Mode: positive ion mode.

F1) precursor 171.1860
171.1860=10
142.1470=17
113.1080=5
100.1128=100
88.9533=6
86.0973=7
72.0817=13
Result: The ion is C10H23N2+. Confidence 1.00. RT = 36 s.
Fragment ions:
- 72.0817: C4H10N+ loss of C6H13N
- 86.0973: C5H12N+ loss of C5H11N
- 100.1128: C6H14N+ loss of C4H9N
- 113.1080: C6H13N2+ loss of C4H10
- 171.1860: C10H23N2+ (precursor)

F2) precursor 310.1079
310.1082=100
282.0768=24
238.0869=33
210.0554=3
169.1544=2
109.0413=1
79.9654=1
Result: The ion is C18H16NO4+. Confidence 0.98. RT = 229 s.
Fragment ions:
- 210.0554: C13H8NO2+
- 238.0869: C15H12NO2+ loss of C3H4O2
- 282.0768: C16H12NO4+ loss of C2H4
- 310.1082: C18H16NO4+ (precursor)
Chance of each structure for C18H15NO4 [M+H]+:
- ethyl 4-(1,3-dioxo-4H-isoquinolin-2-yl)benzoate, CCOC(=O)c1ccc(N2C(=O)Cc3ccccc3C2=O)cc1, p=0.08
- ethyl 2-(4-hydroxyphenyl)-4-oxoquinoline-1-carboxylate, CCOC(=O)n1c(-c2ccc(O)cc2)cc(=O)c2ccccc21, p=0.03
- ethyl N-(2-oxo-3-phenylchromen-7-yl)carbamate, CCOC(=O)Nc1ccc2cc(-c3ccccc3)c(=O)oc2c1, p=0.03
- not listed, p=0.86

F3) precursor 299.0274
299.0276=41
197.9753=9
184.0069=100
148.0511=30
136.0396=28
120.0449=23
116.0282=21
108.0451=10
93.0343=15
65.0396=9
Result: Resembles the [M+H]+ spectrum of sulfamethizole (Cc1nnc(NS(=O)(=O)c2ccc(N)cc2)s1, m/z 271.0318); the precursor differs by +CO. (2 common, 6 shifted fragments) Likely C10H10N4O3S2, observed as [M+H]+. The formula is firmer than the structure. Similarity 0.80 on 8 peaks. RT = 297 s.
Fragment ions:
- 65.0396: C5H5+
- 93.0343: C6H5O+
- 108.0451: C6H6NO+
- 116.0282: C3H6N3S+
- 120.0449: C7H6NO+
- 136.0396: C7H6NO2+
- 148.0511: C7H6N3O+
- 184.0069: C7H6NO3S+
- 299.0276: C10H11N4O3S2+ (precursor)

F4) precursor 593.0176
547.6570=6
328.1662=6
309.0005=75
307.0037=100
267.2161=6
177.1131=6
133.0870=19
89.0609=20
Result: Not annotated. RT = 305 s

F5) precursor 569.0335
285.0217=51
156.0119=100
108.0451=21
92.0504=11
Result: The ion is C20H19Cl2N8O4S2+. Confidence 1.00. RT = 305 s.
Fragment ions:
- 92.0504: C6H6N+
- 108.0451: C6H6NO+

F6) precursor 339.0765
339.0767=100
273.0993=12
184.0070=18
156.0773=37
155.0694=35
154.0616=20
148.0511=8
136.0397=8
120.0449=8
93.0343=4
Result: Ion C13H15N4O5S+, likely [M+H]+ of C13H14N4O5S; structure open. Likely class: Benzene and substituted derivatives. Confidence 1.00. RT = 393 s.
Fragment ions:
- 93.0343: C6H5O+
- 120.0449: C7H6NO+
- 136.0397: C7H6NO2+
- 148.0511: C7H6N3O+
- 154.0616: C6H8N3O2+
- 155.0694: C6H9N3O2+•
- 156.0773: C6H10N3O2+
- 184.0070: C7H6NO3S+
- 273.0993: C13H13N4O3+ loss of H2O2S
- 339.0767: C13H15N4O5S+ (precursor)
Chance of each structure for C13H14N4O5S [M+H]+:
- COc1cc(NS(=O)(=O)c2ccc(NC=O)cc2)nc(OC)n1, p=0.49
- COc1cc(OC)nc(NS(=O)(=O)c2ccc(NC=O)cc2)n1 (in silico), p=0.06
- not listed, p=0.45

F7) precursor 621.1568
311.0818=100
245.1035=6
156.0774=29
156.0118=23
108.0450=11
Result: The ion is C24H29N8O8S2+. Likely class: Benzene and substituted derivatives. Confidence 0.98. RT = 403 s.
Fragment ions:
- 108.0450: C6H6NO+
- 156.0118: C6H6NO2S+
- 156.0774: C6H10N3O2+

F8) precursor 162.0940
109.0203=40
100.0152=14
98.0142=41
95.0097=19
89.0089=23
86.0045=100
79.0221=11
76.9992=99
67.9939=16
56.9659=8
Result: No confident match or formula. RT = 403 s

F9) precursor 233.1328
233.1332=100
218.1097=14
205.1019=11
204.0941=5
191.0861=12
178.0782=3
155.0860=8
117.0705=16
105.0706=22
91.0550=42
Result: The ion is C18H17+. Confidence 1.00. RT = 419 s.
Fragment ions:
- 91.0550: C7H7+
- 105.0706: C8H9+
- 117.0705: C9H9+
- 155.0860: C12H11+ loss of C6H6
- 191.0861: C15H11+ loss of C3H6
- 204.0941: C16H12+•
- 205.1019: C16H13+ loss of C2H4
- 218.1097: C17H14+•
- 233.1332: C18H17+ (precursor)

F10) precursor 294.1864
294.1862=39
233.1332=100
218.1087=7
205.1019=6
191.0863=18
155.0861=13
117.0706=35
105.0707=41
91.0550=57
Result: The ion is C20H24NO+. Confidence 1.00. RT = 439 s.
Fragment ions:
- 91.0550: C7H7+
- 105.0707: C8H9+
- 117.0706: C9H9+
- 155.0861: C12H11+
- 191.0863: C15H11+
- 205.1019: C16H13+ loss of C4H11NO
- 233.1332: C18H17+ loss of C2H7NO
- 294.1862: C20H24NO+ (precursor)

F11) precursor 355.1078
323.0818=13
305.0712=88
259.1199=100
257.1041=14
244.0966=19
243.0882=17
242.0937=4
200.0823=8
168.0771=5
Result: Ion C14H19N4O5S+, likely [M+H]+ of C14H18N4O5S; structure open. Confidence 0.96. RT = 455 s.
Fragment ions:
- 168.0771: C7H10N3O2+
- 200.0823: C11H10N3O+
- 242.0937: C13H12N3O2+
- 243.0882: C12H11N4O2+
- 244.0966: C12H12N4O2+•
- 257.1041: C13H13N4O2+ loss of CH6O3S
- 259.1199: C13H15N4O2+ loss of CH4O3S
- 305.0712: C13H13N4O3S+ loss of CH6O2
- 323.0818: C13H15N4O4S+ loss of CH4O

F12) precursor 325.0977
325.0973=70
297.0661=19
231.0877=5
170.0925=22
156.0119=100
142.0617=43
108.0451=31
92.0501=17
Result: Ion C13H17N4O4S+, likely [M+H]+ of C13H16N4O4S; structure open. Confidence 1.00. RT = 456 s.
Fragment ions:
- 92.0501: C6H6N+
- 108.0451: C6H6NO+
- 142.0617: C5H8N3O2+
- 156.0119: C6H6NO2S+
- 170.0925: C7H12N3O2+
- 297.0661: C11H13N4O4S+ loss of C2H4
- 325.0973: C13H17N4O4S+ (precursor)
Chance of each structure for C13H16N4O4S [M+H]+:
- CCOc1nc(NS(=O)(=O)c2ccc(N)cc2)cc(OC)n1 (in silico), p=0.09
- CCOc1cc(NS(=O)(=O)c2ccc(N)cc2)nc(OC)n1 (in silico), p=0.05
- CCOc1cc(OC)nc(NS(=O)(=O)c2ccc(N)cc2)n1 (in silico), p=0.03
- not listed, p=0.83

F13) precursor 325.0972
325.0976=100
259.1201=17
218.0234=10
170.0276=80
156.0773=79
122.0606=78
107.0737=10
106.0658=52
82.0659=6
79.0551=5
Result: Ion C13H17N4O4S+, likely [M+H]+ of C13H16N4O4S; structure open. Confidence 1.00. RT = 479 s.
Fragment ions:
- 79.0551: C6H7+
- 82.0659: C5H8N+
- 106.0658: C7H8N+
- 107.0737: C7H9N+•
- 122.0606: C7H8NO+
- 156.0773: C6H10N3O2+
- 170.0276: C7H8NO2S+
- 218.0234: C6H8N3O4S+
- 259.1201: C13H15N4O2+ loss of H2O2S
- 325.0976: C13H17N4O4S+ (precursor)
Chance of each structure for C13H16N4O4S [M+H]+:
- CNc1ccc(S(=O)(=O)Nc2cc(OC)nc(OC)n2)cc1 (in silico), p=0.15
- not listed, p=0.85

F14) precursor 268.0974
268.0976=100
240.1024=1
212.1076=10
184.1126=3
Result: The ion is C16H14NO3+. Confidence 1.00. RT = 562 s.
Fragment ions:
- 184.1126: C13H14N+ loss of C3O3
- 212.1076: C14H14NO+ loss of C2O2
- 240.1024: C15H14NO2+ loss of CO
- 268.0976: C16H14NO3+ (precursor)
Chance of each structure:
- Coumarin 343, O=C(O)c1cc2cc3c4c(c2oc1=O)CCCN4CCC3 as [M+H-H2O]+, p=0.30
- Cc1cc(=O)oc2c1c(=O)n1c3c(cccc23)CCC1 as [M+H]+, p=0.04
- not listed, p=0.66

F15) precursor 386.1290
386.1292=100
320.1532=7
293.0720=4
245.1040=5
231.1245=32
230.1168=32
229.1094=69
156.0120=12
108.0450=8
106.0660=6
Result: Ion C18H20N5O3S+, likely [M+H]+ of C18H19N5O3S; structure open. Likely class: Benzene and substituted derivatives. Confidence 0.98. RT = 585 s.
Fragment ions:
- 106.0660: C7H8N+
- 108.0450: C6H6NO+
- 156.0120: C6H6NO2S+
- 229.1094: C12H13N4O+
- 230.1168: C12H14N4O+•
- 231.1245: C12H15N4O+
- 245.1040: C12H13N4O2+
- 293.0720: C12H13N4O3S+ loss of C6H7N
- 320.1532: C18H18N5O+ loss of H2O2S
- 386.1292: C18H20N5O3S+ (precursor)
Chance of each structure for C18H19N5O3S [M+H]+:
- Nc1ccc(S(=O)(=O)Nc2nc3ccccc3nc2N2CCOCC2)cc1, p=0.11
- not listed, p=0.89

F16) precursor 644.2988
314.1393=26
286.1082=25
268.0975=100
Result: The ion is C36H42N3O8+. Another ion of the same compound would help confirm this. Confidence 0.94. RT = 611 s.
Fragment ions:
- 268.0975: C16H14NO3+
- 286.1082: C16H16NO4+

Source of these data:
MS platform: Q Exactive
Method: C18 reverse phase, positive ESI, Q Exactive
Run type: pooled QC
Data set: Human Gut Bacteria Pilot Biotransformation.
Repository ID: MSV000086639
